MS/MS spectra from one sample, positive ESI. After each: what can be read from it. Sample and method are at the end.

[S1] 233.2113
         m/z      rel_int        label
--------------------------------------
      85.101           38     C6H13+
      89.060          100
     107.070           64   C4H11O3+
     119.049            3
     192.138            4
     215.144            5
Assignment: Ion C13H29O3+, likely [M+H]+ of C13H28O3; structure open. Estimated probability 0.99. RT 606 s.
Chance of each structure for C13H28O3 [M+H]+: 2-(2-nonoxyethoxy)ethanol, CCCCCCCCCOCCOCCO (0.27) | 2-[2-(7-methyloctoxy)ethoxy]ethanol, CC(C)CCCCCCOCCOCCO (0.10) | something else (0.63)

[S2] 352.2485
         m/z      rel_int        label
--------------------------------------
      81.070            4
      89.060            3
      95.086            5     C7H11+
     107.086            5     C8H11+
     109.101           12     C8H13+
     147.117            7    C11H15+
     151.076           15   C9H11O2+
     161.132            4
     171.117            4
     189.127            9   C13H17O+
     199.133           23  C11H19O3+
     207.138           13  C13H19O2+
     221.154            8  C14H21O2+
     224.165            5 C13H22NO2+
     239.164          100  C14H23O3+
     271.206            7 C19H27O+ loss of CH7NO3
     299.201            3
     317.211            7 C20H29O3+ loss of H2O + NH3
Assignment: Ion C20H34NO4+, likely [M+NH4]+ of C20H30O4; structure open. Estimated probability 0.91. RT 606 s.

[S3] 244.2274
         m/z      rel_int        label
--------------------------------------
      81.070           10      C6H9+
      83.086           15     C6H11+
      85.065           11     C5H9O+
      95.086           39     C7H11+
      97.101           13     C7H13+
      99.080           13    C6H11O+
     107.085           19     C8H11+
     109.101           38     C8H13+
     121.102           31     C9H13+
     123.117           20     C9H15+
     127.112           16    C8H15O+
     135.117           33
     149.133           37 C11H17+ loss of C3H13NO2
     151.148           46 C11H19+ loss of C3H11NO2
     191.180          100 C14H23+ loss of 2 H2O + NH3
     226.130           11
     226.180           19
     227.201           73 C14H27O2+ loss of NH3
Assignment: Composition C14H30NO2+; not identified further. Estimated probability 1.00. RT 589 s.

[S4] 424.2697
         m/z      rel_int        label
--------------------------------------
      89.060            2
     101.060           13    C5H9O2+
     109.101            2
     119.071            6   C5H11O3+
     133.086            2
     149.024          100    C8H5O3+
     249.075            3
     323.124            4
     324.126           11
     343.131            3
     383.204           29
Assignment: Ion C23H38NO6+, likely [M+NH4]+ of C23H34O6; structure open. Estimated probability 0.94. RT 635 s.

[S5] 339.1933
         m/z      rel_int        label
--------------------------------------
      85.101            9     C6H13+
      89.060           78
      90.063           20
      95.086           12     C7H11+
      97.005           14
     103.075           94   C5H11O2+
     125.000           34
     133.086           33
     134.090           15
     151.112           10   C10H15O+
     170.118           23
     195.123           34
     196.126           25
     227.068           14 C12H12NaO3+
     277.217           33
     294.244           18
     321.183          100 C20H26NaO2+ loss of H2O
     322.267           47
Assignment: Composition C20H28NaO3+; not identified further. This ion alone may not settle the call. Estimated probability 0.97. RT 607 s.

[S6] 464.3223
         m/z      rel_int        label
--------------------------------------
      81.070            4
      93.070            2
      95.086            4
     109.101           40     C8H13+
     115.075           24   C6H11O2+
     119.086            4
     129.018            8    C5H5O4+
     137.096            3
     155.107            8   C9H15O2+
     157.013            6    C6H5O5+
     173.117           13   C9H17O3+
     185.081            4
     336.251            5
     383.243          100 C21H35O6+ loss of C2H11NO2
     400.268            3
Assignment: Ion C23H46NO8+, likely [M+NH4]+ of C23H42O8; structure open. Estimated probability 0.93. RT 602 s.

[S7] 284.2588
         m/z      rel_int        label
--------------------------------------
      81.070           97      C6H9+
      83.086           57     C6H11+
      95.086           64     C7H11+
      97.101           52     C7H13+
     109.101           60     C8H13+
     111.117           31     C8H15+
     121.101           23     C9H13+
     123.117           58     C9H15+
     133.101           29    C10H13+
     135.117           21    C10H15+
     141.127          100    C9H17O+
     147.117           21    C11H15+
     221.227           24 C16H29+ loss of CH5NO2
     231.211           85 C17H27+ loss of 2 H2O + NH3
     239.237           22 C16H31O+ loss of CH3NO
     249.222           71 C17H29O+ loss of H2O + NH3
     267.232           55 C17H31O2+ loss of NH3
     284.260           68  precursor
Assignment: Composition C17H34NO2+; not identified further. Estimated probability 1.00. RT 620 s.

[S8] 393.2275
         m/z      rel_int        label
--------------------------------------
      84.075            2
      85.101            4
      89.060            6
      95.086            5     C7H11+
     107.085            3
     109.101            3
     115.075           10   C6H11O2+
     126.053            3
     129.908            2
     133.086            4
     135.117            5    C10H15+
     149.024          100    C8H5O3+
     158.115            2
     161.133            4    C12H17+
     167.034            7    C8H7O4+
     375.275            4
Assignment: Ion C22H33O6+, likely [M+H]+ of C22H32O6; structure open. Estimated probability 0.98. RT 641 s.

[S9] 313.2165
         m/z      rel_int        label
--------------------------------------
      95.086           10     C7H11+
      98.984            9
     115.075           16   C6H11O2+
     147.117           52    C11H15+
     157.101           10    C12H13+
     169.101           32    C13H13+
     171.117           16    C13H15+
     173.133           20    C13H17+
     183.117            9    C14H15+
     185.133            9    C14H17+
     187.148            8    C14H19+
     197.133           12    C15H17+
     211.148           56    C16H19+
     225.164           58 C17H21+ loss of C4H8O2
     253.158            6 C18H21O+ loss of C3H8O
     267.211          100 C20H27+ loss of CH2O2
     295.205           13 C21H27O+ loss of H2O
     313.215           31  precursor
Assignment: Composition C21H29O2+; not identified further. Likely class: Prenol lipids. Estimated probability 1.00. RT 615 s.

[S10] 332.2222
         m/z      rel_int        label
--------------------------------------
      80.948           20
      81.070           29      C6H9+
      85.065           35     C5H9O+
      91.054           79      C7H7+
      95.086           31     C7H11+
     107.086           18     C8H11+
     109.101           23     C8H13+
     121.101           15     C9H13+
     135.117           29    C10H15+
     191.179           14    C14H23+
     231.212           15    C17H27+
     240.269           37
     269.190           17 C19H25O+ loss of CH5NO2
     291.178           16
     297.187           24
     314.257           15
     315.199           61
     332.224          100  precursor
Assignment: Composition C20H30NO3+; not identified further. Estimated probability 0.99. RT 620 s.

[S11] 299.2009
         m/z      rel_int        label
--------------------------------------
      81.070           63      C6H9+
      83.086           15     C6H11+
      85.065           38     C5H9O+
      95.049           28     C6H7O+
      95.086           88     C7H11+
     109.101           23     C8H13+
     113.060           72    C6H9O2+
     127.075           37   C7H11O2+
     131.071           17
     137.133           12    C10H17+
     145.086           10
     145.101           30    C11H13+
     197.132           10    C15H17+
     239.143           22 C17H19O+ loss of C3H8O
     257.154           18 C17H21O2+ loss of C3H6
     267.198           12
     281.190           10 C20H25O+ loss of H2O
     299.201          100  precursor
Assignment: Composition C20H27O2+; not identified further. Estimated probability 1.00. RT 621 s.

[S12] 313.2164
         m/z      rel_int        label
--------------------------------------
      95.086           10     C7H11+
     115.075           14   C6H11O2+
     131.086            7    C10H11+
     147.117           51    C11H15+
     157.101           10    C12H13+
     169.101           40    C13H13+
     171.117           15    C13H15+
     173.133           20    C13H17+
     183.117           11    C14H15+
     185.133            9    C14H17+
     187.148            8    C14H19+
     197.132           13    C15H17+
     211.148           51    C16H19+
     225.164           59 C17H21+ loss of C4H8O2
     253.159            7 C18H21O+ loss of C3H8O
     267.211          100 C20H27+ loss of CH2O2
     295.206           10 C21H27O+ loss of H2O
     313.216           27  precursor
Assignment: Composition C21H29O2+; not identified further. Likely class: Prenol lipids. Estimated probability 1.00. RT 638 s.

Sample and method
Source given for the study: environmental samples
MS platform: Q Exactive
Setting: coral reef
Material: reef water dissolved organic matter
Data set: Moorea2021 Diel PearlJam Recharge
